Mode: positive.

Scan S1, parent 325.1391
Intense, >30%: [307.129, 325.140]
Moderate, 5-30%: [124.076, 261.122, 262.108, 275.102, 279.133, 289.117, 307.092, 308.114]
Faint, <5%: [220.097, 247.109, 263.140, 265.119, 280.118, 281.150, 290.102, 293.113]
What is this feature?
Composition C15H21N2O6+; not identified further. Confidence 0.99. Retention time: 140 s.
Assigned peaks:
  325.140 C15H21N2O6+ (precursor)
  308.114 C15H18NO6+ (loss of NH3)
  307.129 C15H19N2O5+ (loss of H2O)
  293.113 C14H17N2O5+ (loss of CH4O)
  290.102 C15H16NO5+ (loss of H2O + NH3)
  281.150 C14H21N2O4+ (loss of CO2)
  280.118 C14H18NO5+ (loss of CH3NO)
  279.133 C14H19N2O4+ (loss of CH2O2)
  275.102 C14H15N2O4+ (loss of CH6O2)
  265.119 C13H17N2O4+ (loss of C2H4O2)
  263.140 C14H19N2O3+ (loss of CH2O3)
  262.108 C14H16NO4+ (loss of CH5NO2)
  220.097 C12H14NO3+
  124.076 C7H10NO+

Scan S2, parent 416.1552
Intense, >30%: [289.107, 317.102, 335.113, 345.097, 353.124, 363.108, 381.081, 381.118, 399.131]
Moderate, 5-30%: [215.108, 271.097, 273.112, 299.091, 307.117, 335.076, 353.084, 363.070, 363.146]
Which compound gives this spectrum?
C18H26NO10+; most likely C18H22O10 as [M+NH4]+. No structure assigned. Confidence 0.97. Retention time: 164 s.
Assigned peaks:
  381.118 C18H21O9+ (loss of H2O + NH3)
  363.108 C18H19O8+ (loss of 2 H2O + NH3)
  353.124 C17H21O8+ (loss of CH5NO2)
  345.097 C18H17O7+ (loss of H9NO3)
  335.113 C17H19O7+ (loss of CH7NO3)
  335.076 C16H15O8+ (loss of C2H11NO2)
  317.102 C17H17O6+ (loss of CH9NO4)
  307.117 C16H19O6+
  299.091 C17H15O5+
  289.107 C16H17O5+
  273.112 C16H17O4+
  271.097 C16H15O4+
  215.108 C14H15O2+

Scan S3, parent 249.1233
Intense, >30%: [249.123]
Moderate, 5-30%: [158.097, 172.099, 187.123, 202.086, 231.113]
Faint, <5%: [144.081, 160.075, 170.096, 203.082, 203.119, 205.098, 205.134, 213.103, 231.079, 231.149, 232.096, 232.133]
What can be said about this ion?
Composition C13H17N2O3+; not identified further. Confidence 1.00. Retention time: 106 s.
Assigned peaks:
  249.123 C13H17N2O3+ (precursor)
  232.096 C13H14NO3+ (loss of NH3)
  231.113 C13H15N2O2+ (loss of H2O)
  213.103 C13H13N2O+ (loss of 2 H2O)
  205.134 C12H17N2O+ (loss of CO2)
  203.082 C11H11N2O2+ (loss of C2H6O)
  202.086 C12H12NO2+ (loss of CH5NO)
  187.123 C12H15N2+ (loss of CH2O3)
  172.099 C11H12N2+•
  160.075 C10H10NO+ (loss of C3H7NO2)
  158.097 C11H12N+ (loss of C2H5NO3)
  144.081 C10H10N+

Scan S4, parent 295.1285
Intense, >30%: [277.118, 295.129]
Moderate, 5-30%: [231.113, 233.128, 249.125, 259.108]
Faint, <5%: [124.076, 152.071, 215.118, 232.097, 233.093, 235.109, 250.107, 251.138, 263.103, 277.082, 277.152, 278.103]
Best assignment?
Composition C14H19N2O5+; not identified further. Confidence 1.00. Retention time: 141 s.
Assigned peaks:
  295.129 C14H19N2O5+ (precursor)
  278.103 C14H16NO5+ (loss of NH3)
  277.118 C14H17N2O4+ (loss of H2O)
  263.103 C13H15N2O4+ (loss of CH4O)
  259.108 C14H15N2O3+ (loss of 2 H2O)
  250.107 C13H16NO4+ (loss of CH3NO)
  233.128 C13H17N2O2+ (loss of CH2O3)
  232.097 C13H14NO3+ (loss of CH5NO2)
  231.113 C13H15N2O2+ (loss of CH2O2 + H2O)
  215.118 C13H15N2O+ (loss of CH4O4)
  152.071 C8H10NO2+
  124.076 C7H10NO+

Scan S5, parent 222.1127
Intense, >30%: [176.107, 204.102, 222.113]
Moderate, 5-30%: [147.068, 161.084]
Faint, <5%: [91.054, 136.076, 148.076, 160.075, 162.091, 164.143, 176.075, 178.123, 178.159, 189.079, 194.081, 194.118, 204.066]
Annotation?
C12H16NO3+; most likely C12H15NO3 as [M+H]+. No structure assigned. Confidence 0.92. Retention time: 148 s.
Assigned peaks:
  222.113 C12H16NO3+ (precursor)
  204.102 C12H14NO2+ (loss of H2O)
  176.107 C11H14NO+ (loss of CH2O2)
  148.076 C9H10NO+ (loss of C3H6O2)
  147.068 C9H9NO+•

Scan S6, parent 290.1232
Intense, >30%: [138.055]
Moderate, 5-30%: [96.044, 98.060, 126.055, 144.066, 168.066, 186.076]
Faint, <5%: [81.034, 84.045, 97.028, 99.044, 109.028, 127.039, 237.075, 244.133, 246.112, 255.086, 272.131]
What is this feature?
Composition C12H20NO7+; not identified further. Confidence 1.00. Retention time: 158 s.
Assigned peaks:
  186.076 C8H12NO4+
  168.066 C8H10NO3+
  144.066 C6H10NO3+
  138.055 C7H8NO2+
  126.055 C6H8NO2+
  98.060 C5H8NO+
  96.044 C5H6NO+

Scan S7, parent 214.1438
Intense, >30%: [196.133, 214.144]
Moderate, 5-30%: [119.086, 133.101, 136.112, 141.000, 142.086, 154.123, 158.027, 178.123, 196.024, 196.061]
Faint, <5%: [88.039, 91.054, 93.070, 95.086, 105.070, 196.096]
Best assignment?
Composition C11H20NO3+; not identified further. Confidence 1.00. Retention time: 137 s.
Assigned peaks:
  214.144 C11H20NO3+ (precursor)
  196.133 C11H18NO2+ (loss of H2O)
  178.123 C11H16NO+ (loss of 2 H2O)
  154.123 C9H16NO+ (loss of C2H4O2)
  142.086 C7H12NO2+ (loss of C4H8O)
  136.112 C9H14N+ (loss of C2H6O3)
  133.101 C10H13+ (loss of CH7NO3)
  119.086 C9H11+ (loss of C2H9NO3)
  105.070 C8H9+
  95.086 C7H11+
  93.070 C7H9+
  91.054 C7H7+
  88.039 C3H6NO2+

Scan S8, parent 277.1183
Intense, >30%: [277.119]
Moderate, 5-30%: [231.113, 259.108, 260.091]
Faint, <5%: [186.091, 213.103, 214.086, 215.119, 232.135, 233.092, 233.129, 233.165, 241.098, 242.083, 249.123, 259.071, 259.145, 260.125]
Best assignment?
Composition C14H17N2O4+; not identified further. Confidence 1.00. Retention time: 108 s.
Assigned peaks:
  277.119 C14H17N2O4+ (precursor)
  260.091 C14H14NO4+ (loss of NH3)
  259.108 C14H15N2O3+ (loss of H2O)
  249.123 C13H17N2O3+ (loss of CO)
  241.098 C14H13N2O2+ (loss of 2 H2O)
  233.129 C13H17N2O2+ (loss of CO2)
  233.092 C12H13N2O3+ (loss of C2H4O)
  231.113 C13H15N2O2+ (loss of CH2O2)
  215.119 C13H15N2O+ (loss of CH2O3)
  214.086 C13H12NO2+ (loss of CH5NO2)
  213.103 C13H13N2O+ (loss of CH2O2 + H2O)
  186.091 C12H12NO+ (loss of C2H5NO3)

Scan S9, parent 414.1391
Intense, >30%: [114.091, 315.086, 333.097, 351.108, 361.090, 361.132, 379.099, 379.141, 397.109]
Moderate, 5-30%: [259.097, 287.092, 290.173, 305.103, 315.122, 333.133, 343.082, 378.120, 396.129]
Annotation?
Composition C18H24NO10+; not identified further. Confidence 0.96. Retention time: 159 s.
Assigned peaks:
  396.129 C18H22NO9+ (loss of H2O)
  351.108 C17H19O8+ (loss of CH5NO2)
  343.082 C18H15O7+ (loss of H9NO3)
  333.097 C17H17O7+ (loss of CH7NO3)
  315.086 C17H15O6+ (loss of CH9NO4)
  305.103 C16H17O6+
  287.092 C16H15O5+
  259.097 C15H15O4+

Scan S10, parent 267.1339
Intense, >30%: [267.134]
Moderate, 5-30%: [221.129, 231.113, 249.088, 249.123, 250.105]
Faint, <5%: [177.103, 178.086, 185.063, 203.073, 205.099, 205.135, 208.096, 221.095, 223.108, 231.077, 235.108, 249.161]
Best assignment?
Composition C13H19N2O4+; not identified further. Confidence 0.95. Retention time: 119 s.
Assigned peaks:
  267.134 C13H19N2O4+ (precursor)
  249.123 C13H17N2O3+ (loss of H2O)
  235.108 C12H15N2O3+ (loss of CH4O)
  231.113 C13H15N2O2+ (loss of 2 H2O)
  223.108 C11H15N2O3+ (loss of C2H4O)
  221.129 C12H17N2O2+ (loss of CH2O2)
  208.096 C11H14NO3+ (loss of C2H5NO)
  178.086 C10H12NO2+ (loss of C3H7NO2)
  177.103 C10H13N2O+ (loss of C3H6O3)

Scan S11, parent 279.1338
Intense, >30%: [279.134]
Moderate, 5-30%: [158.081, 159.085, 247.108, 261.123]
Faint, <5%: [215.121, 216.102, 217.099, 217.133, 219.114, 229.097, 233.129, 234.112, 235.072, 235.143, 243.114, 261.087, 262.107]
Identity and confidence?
Composition C14H19N2O4+; not identified further. May be an in-source fragment. Confidence 0.95. Retention time: 148 s.
Assigned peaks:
  279.134 C14H19N2O4+ (precursor)
  262.107 C14H16NO4+ (loss of NH3)
  261.123 C14H17N2O3+ (loss of H2O)
  247.108 C13H15N2O3+ (loss of CH4O)
  243.114 C14H15N2O2+ (loss of 2 H2O)
  235.143 C13H19N2O2+ (loss of CO2)
  235.072 C11H11N2O4+ (loss of C3H8)
  234.112 C13H16NO3+ (loss of CH3NO)
  233.129 C13H17N2O2+ (loss of CH2O2)
  229.097 C13H13N2O2+ (loss of CH6O2)
  219.114 C12H15N2O2+ (loss of C2H4O2)
  217.133 C13H17N2O+ (loss of CH2O3)
  216.102 C13H14NO2+ (loss of CH5NO2)
  158.081 C7H12NO3+

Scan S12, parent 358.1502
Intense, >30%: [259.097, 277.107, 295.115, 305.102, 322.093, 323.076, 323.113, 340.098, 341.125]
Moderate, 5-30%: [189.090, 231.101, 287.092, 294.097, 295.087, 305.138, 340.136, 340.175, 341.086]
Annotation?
Composition C16H24NO8+; not identified further. Confidence 1.00. Retention time: 165 s.
Assigned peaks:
  323.113 C16H19O7+ (loss of H2O + NH3)
  305.102 C16H17O6+ (loss of 2 H2O + NH3)
  294.097 C14H16NO6+ (loss of C2H8O2)
  287.092 C16H15O5+ (loss of H9NO3)
  277.107 C15H17O5+ (loss of CH7NO3)
  259.097 C15H15O4+ (loss of CH9NO4)
  231.101 C14H15O3+
  189.090 C12H13O2+

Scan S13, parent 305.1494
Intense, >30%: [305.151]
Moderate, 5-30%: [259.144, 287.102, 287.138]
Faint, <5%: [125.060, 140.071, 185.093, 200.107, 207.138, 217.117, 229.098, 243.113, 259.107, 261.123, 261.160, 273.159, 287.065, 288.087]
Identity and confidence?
Composition C16H21N2O4+; not identified further. Confidence 0.99. Retention time: 157 s.
Assigned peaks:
  305.151 C16H21N2O4+ (precursor)
  287.138 C16H19N2O3+ (loss of H2O)
  261.160 C15H21N2O2+ (loss of CO2)
  261.123 C14H17N2O3+ (loss of C2H4O)
  259.144 C15H19N2O2+ (loss of CH2O2)
  259.107 C14H15N2O3+ (loss of C2H6O)
  243.113 C14H15N2O2+ (loss of C2H6O2)
  229.098 C13H13N2O2+ (loss of C3H8O2)
  207.138 C13H19O2+ (loss of C3H2N2O2)
  200.107 C13H14NO+
  140.071 C7H10NO2+
  125.060 C7H9O2+

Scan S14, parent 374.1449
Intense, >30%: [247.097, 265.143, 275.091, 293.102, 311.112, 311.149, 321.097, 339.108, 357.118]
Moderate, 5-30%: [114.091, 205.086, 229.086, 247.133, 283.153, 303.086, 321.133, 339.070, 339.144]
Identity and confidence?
Composition C16H24NO9+; not identified further. Confidence 1.00. Retention time: 162 s.
Assigned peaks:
  357.118 C16H21O9+ (loss of NH3)
  339.108 C16H19O8+ (loss of H2O + NH3)
  321.097 C16H17O7+ (loss of 2 H2O + NH3)
  311.112 C15H19O7+ (loss of CH5NO2)
  303.086 C16H15O6+ (loss of H9NO3)
  293.102 C15H17O6+ (loss of CH7NO3)
  275.091 C15H15O5+ (loss of CH9NO4)
  265.143 C15H21O4+
  247.133 C15H19O3+
  247.097 C14H15O4+
  229.086 C14H13O3+
  205.086 C12H13O3+

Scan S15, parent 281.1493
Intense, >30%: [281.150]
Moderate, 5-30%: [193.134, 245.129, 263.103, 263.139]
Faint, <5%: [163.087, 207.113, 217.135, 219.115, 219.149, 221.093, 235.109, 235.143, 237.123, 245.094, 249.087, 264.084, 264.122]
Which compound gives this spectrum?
Composition C14H21N2O4+; not identified further. Confidence 0.97. Retention time: 138 s.
Assigned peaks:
  281.150 C14H21N2O4+ (precursor)
  263.139 C14H19N2O3+ (loss of H2O)
  245.129 C14H17N2O2+ (loss of 2 H2O)
  237.123 C12H17N2O3+ (loss of C2H4O)
  235.143 C13H19N2O2+ (loss of CH2O2)
  219.149 C13H19N2O+ (loss of CH2O3)
  207.113 C11H15N2O2+ (loss of C3H6O2)
  193.134 C11H17N2O+ (loss of C3H4O3)
  163.087 C9H11N2O+

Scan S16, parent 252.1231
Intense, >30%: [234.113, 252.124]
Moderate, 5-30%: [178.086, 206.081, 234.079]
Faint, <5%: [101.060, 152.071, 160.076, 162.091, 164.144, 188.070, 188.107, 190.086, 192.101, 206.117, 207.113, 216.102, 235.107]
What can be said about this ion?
C13H18NO4+; most likely C13H17NO4 as [M+H]+. No structure assigned. Confidence 0.93. Retention time: 128 s.
Assigned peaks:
  252.124 C13H18NO4+ (precursor)
  234.113 C13H16NO3+ (loss of H2O)
  206.081 C11H12NO3+ (loss of C2H6O)
  178.086 C10H12NO2+ (loss of C3H6O2)
  162.091 C10H12NO+ (loss of C3H6O3)
  152.071 C8H10NO2+

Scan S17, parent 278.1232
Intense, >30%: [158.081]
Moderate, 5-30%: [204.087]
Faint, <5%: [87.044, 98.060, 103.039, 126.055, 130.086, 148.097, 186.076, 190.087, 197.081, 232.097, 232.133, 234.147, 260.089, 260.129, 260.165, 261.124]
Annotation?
C11H20NO7+; most likely C11H19NO7 as [M+H]+. No structure assigned. Confidence 0.97. Retention time: 145 s.
Assigned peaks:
  204.087 C8H14NO5+ (loss of C3H6O2)
  158.081 C7H12NO3+
  98.060 C5H8NO+

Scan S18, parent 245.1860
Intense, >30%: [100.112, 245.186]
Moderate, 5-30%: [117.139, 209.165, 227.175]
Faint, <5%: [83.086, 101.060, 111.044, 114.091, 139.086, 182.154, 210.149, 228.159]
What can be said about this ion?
C12H25N2O3+; most likely C12H24N2O3 as [M+H]+. No structure assigned. Confidence 0.99. Retention time: 132 s.
Structure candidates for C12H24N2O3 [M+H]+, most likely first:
  6-(6-aminohexylamino)-6-oxohexanoic acid, NCCCCCCNC(=O)CCCCC(=O)O (in silico): 0.22
  not listed: 0.78
Assigned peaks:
  245.186 C12H25N2O3+ (precursor)
  227.175 C12H23N2O2+ (loss of H2O)
  210.149 C12H20NO2+ (loss of H2O + NH3)
  209.165 C12H21N2O+ (loss of 2 H2O)
  117.139 C6H17N2+
  100.112 C6H14N+
  83.086 C6H11+

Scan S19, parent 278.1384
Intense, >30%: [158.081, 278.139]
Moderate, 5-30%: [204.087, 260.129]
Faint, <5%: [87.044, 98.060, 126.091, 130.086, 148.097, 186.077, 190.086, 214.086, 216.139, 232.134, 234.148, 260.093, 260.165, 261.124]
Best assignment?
Composition C15H20NO4+; not identified further. Confidence 1.00. Retention time: 142 s.
Assigned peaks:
  278.139 C15H20NO4+ (precursor)
  260.129 C15H18NO3+ (loss of H2O)
  158.081 C7H12NO3+

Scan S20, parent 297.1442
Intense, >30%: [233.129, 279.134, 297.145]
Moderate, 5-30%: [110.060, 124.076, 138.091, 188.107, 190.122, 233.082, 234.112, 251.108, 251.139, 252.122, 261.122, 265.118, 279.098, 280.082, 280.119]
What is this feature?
Composition C14H21N2O5+; not identified further. Confidence 0.99. Retention time: 160 s.
Assigned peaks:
  297.145 C14H21N2O5+ (precursor)
  280.119 C14H18NO5+ (loss of NH3)
  279.134 C14H19N2O4+ (loss of H2O)
  265.118 C13H17N2O4+ (loss of CH4O)
  261.122 C14H17N2O3+ (loss of 2 H2O)
  251.139 C13H19N2O3+ (loss of CH2O2)
  234.112 C13H16NO3+ (loss of CH5NO2)
  233.129 C13H17N2O2+ (loss of CH2O2 + H2O)
  233.082 C13H13O4+ (loss of CH8N2O)
  190.122 C12H16NO+
  188.107 C12H14NO+
  138.091 C8H12NO+
  124.076 C7H10NO+
  110.060 C6H8NO+

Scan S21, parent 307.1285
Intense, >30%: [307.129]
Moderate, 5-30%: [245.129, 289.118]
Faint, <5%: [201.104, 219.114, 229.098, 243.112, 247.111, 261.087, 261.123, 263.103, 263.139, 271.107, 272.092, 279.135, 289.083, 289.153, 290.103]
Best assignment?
Composition C15H19N2O5+; not identified further. Confidence 0.99. Retention time: 113 s.
Assigned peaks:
  307.129 C15H19N2O5+ (precursor)
  290.103 C15H16NO5+ (loss of NH3)
  289.118 C15H17N2O4+ (loss of H2O)
  272.092 C15H14NO4+ (loss of H2O + NH3)
  271.107 C15H15N2O3+ (loss of 2 H2O)
  263.139 C14H19N2O3+ (loss of CO2)
  261.123 C14H17N2O3+ (loss of CH2O2)
  261.087 C13H13N2O4+ (loss of C2H6O)
  245.129 C14H17N2O2+ (loss of CH2O3)
  243.112 C14H15N2O2+ (loss of CH2O2 + H2O)

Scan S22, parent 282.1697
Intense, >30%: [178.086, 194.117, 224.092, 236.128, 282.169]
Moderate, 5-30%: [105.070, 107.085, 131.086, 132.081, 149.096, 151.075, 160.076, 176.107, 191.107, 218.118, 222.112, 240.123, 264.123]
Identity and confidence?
Composition C15H24NO4+; not identified further. Confidence 1.00. Retention time: 115 s.
Assigned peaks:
  282.169 C15H24NO4+ (precursor)
  240.123 C12H18NO4+ (loss of C3H6)
  236.128 C13H18NO3+ (loss of C2H6O)
  224.092 C11H14NO4+ (loss of C4H10)
  222.112 C12H16NO3+ (loss of C3H8O)
  218.118 C13H16NO2+ (loss of C2H8O2)
  194.117 C11H16NO2+ (loss of C4H8O2)
  191.107 C12H15O2+ (loss of C3H9NO2)
  178.086 C10H12NO2+
  176.107 C11H14NO+
  151.075 C9H11O2+
  149.096 C10H13O+
  132.081 C9H10N+
  131.086 C10H11+
  107.085 C8H11+
  105.070 C8H9+

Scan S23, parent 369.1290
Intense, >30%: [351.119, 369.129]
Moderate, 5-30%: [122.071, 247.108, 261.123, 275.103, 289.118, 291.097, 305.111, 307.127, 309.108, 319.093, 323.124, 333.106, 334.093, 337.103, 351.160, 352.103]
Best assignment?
C16H21N2O8+; most likely C16H20N2O8 as [M+H]+. No structure assigned. Confidence 0.84. Retention time: 117 s.
Assigned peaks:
  369.129 C16H21N2O8+ (precursor)
  352.103 C16H18NO8+ (loss of NH3)
  351.119 C16H19N2O7+ (loss of H2O)
  337.103 C15H17N2O7+ (loss of CH4O)
  334.093 C16H16NO7+ (loss of H2O + NH3)
  323.124 C15H19N2O6+ (loss of CH2O2)
  319.093 C15H15N2O6+ (loss of CH6O2)
  309.108 C14H17N2O6+ (loss of C2H4O2)
  305.111 C12H19NO8+•
  291.097 C14H15N2O5+ (loss of C2H6O3)
  289.118 C15H17N2O4+ (loss of CH4O4)
  275.103 C14H15N2O4+ (loss of C2H6O4)
  261.123 C14H17N2O3+
  247.108 C13H15N2O3+

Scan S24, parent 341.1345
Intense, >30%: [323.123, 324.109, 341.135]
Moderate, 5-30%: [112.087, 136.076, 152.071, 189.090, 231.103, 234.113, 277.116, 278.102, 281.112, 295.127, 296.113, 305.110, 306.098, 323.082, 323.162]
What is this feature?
Composition C15H21N2O7+; not identified further. Confidence 0.95. Retention time: 143 s.
Assigned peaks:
  341.135 C15H21N2O7+ (precursor)
  324.109 C15H18NO7+ (loss of NH3)
  323.123 C15H19N2O6+ (loss of H2O)
  296.113 C14H18NO6+ (loss of CH3NO)
  278.102 C14H16NO5+ (loss of CH5NO2)
  234.113 C13H16NO3+
  152.071 C8H10NO2+
  136.076 C8H10NO+

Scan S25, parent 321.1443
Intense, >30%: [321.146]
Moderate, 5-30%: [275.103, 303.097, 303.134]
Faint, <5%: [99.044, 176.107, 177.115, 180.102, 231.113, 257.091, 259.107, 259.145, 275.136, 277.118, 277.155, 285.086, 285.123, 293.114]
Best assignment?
Composition C16H21N2O5+; not identified further. Confidence 0.98. Retention time: 127 s.
Assigned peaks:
  321.146 C16H21N2O5+ (precursor)
  303.134 C16H19N2O4+ (loss of H2O)
  293.114 C14H17N2O5+ (loss of C2H4)
  285.123 C16H17N2O3+ (loss of 2 H2O)
  277.155 C15H21N2O3+ (loss of CO2)
  277.118 C14H17N2O4+ (loss of C2H4O)
  275.103 C14H15N2O4+ (loss of C2H6O)
  259.145 C15H19N2O2+ (loss of CH2O3)
  259.107 C14H15N2O3+ (loss of C2H6O2)
  257.091 C14H13N2O3+ (loss of C2H8O2)
  231.113 C13H15N2O2+ (loss of C3H6O3)
  180.102 C10H14NO2+
  177.115 C11H15NO+•
  176.107 C11H14NO+
  99.044 C5H7O2+

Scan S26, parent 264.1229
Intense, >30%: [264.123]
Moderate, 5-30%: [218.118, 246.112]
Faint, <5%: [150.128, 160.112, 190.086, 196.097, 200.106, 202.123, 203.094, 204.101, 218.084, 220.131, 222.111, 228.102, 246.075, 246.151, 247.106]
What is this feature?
Composition C14H18NO4+; not identified further. Confidence 1.00. Retention time: 124 s.
Assigned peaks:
  264.123 C14H18NO4+ (precursor)
  246.112 C14H16NO3+ (loss of H2O)
  228.102 C14H14NO2+ (loss of 2 H2O)
  218.118 C13H16NO2+ (loss of CH2O2)
  204.101 C12H14NO2+ (loss of C2H4O2)
  202.123 C13H16NO+ (loss of CH2O3)
  200.106 C13H14NO+ (loss of CH2O2 + H2O)
  196.097 C10H14NO3+ (loss of C4H4O)
  190.086 C11H12NO2+ (loss of C3H6O2)
  160.112 C11H14N+
  150.128 C10H16N+

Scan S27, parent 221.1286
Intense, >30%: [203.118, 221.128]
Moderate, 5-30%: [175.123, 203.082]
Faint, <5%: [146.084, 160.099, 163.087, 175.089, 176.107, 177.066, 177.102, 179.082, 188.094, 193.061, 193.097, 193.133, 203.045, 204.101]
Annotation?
Composition C12H17N2O2+; not identified further. Confidence 1.00. Retention time: 140 s.
Assigned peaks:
  221.128 C12H17N2O2+ (precursor)
  203.118 C12H15N2O+ (loss of H2O)
  193.133 C11H17N2O+ (loss of CO)
  179.082 C9H11N2O2+ (loss of C3H6)
  177.102 C10H13N2O+ (loss of C2H4O)
  176.107 C11H14NO+ (loss of CH3NO)
  175.123 C11H15N2+ (loss of CH2O2)
  146.084 C9H10N2+•

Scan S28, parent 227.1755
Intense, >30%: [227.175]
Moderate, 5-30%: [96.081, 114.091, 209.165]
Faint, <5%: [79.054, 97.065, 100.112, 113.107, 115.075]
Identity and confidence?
Composition C12H23N2O2+; not identified further. Confidence 0.99. Retention time: 143 s.
Assigned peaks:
  227.175 C12H23N2O2+ (precursor)
  209.165 C12H21N2O+ (loss of H2O)
  115.075 C6H11O2+
  114.091 C6H12NO+
  113.107 C6H13N2+
  100.112 C6H14N+
  97.065 C6H9O+
  96.081 C6H10N+
  79.054 C6H7+

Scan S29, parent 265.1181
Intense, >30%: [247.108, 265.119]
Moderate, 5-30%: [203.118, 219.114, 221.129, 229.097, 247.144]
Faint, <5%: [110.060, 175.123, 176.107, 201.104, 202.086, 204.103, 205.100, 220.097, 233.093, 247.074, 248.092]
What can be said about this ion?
Composition C13H17N2O4+; not identified further. Confidence 0.99. Retention time: 143 s.
Assigned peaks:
  265.119 C13H17N2O4+ (precursor)
  248.092 C13H14NO4+ (loss of NH3)
  247.108 C13H15N2O3+ (loss of H2O)
  233.093 C12H13N2O3+ (loss of CH4O)
  229.097 C13H13N2O2+ (loss of 2 H2O)
  221.129 C12H17N2O2+ (loss of CO2)
  220.097 C12H14NO3+ (loss of CH3NO)
  203.118 C12H15N2O+ (loss of CH2O3)
  202.086 C12H12NO2+ (loss of CH5NO2)
  176.107 C11H14NO+ (loss of C2H3NO3)
  175.123 C11H15N2+ (loss of C2H2O4)
  110.060 C6H8NO+

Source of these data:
Source given for the study: environmental samples
Instrument: Q Exactive
Material: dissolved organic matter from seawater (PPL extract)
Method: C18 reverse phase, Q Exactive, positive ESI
Extract: solid phase extraction (PPL), methanol
Project: Lab ETNP 2017 and 2018
Keywords: DOM, marine metabolomes
Repository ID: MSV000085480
